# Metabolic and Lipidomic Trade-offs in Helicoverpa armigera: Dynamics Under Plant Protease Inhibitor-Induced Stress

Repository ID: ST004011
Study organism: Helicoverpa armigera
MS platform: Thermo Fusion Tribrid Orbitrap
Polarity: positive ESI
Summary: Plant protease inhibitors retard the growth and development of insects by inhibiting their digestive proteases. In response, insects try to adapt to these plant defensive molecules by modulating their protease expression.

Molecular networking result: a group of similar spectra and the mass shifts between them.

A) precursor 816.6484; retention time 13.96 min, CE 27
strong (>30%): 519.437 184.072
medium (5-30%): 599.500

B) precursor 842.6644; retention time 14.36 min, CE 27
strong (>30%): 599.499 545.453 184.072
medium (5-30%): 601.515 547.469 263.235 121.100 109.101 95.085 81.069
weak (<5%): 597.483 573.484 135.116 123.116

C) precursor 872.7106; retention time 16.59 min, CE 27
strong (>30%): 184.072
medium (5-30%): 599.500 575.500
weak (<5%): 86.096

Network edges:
C vs A: delta m/z 56.062, +C4H8
C vs B: delta m/z 30.046, +C2H6

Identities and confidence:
C: phosphatidylcholine; PC 42:1; C50H98NO8P; [M+H]+.
A: [M+H]+ of PC 38:1, C46H90NO8P (rule-based lipid annotation).
B: Lipid: PC 40:2 (C48H92NO8P, [M+H]+).
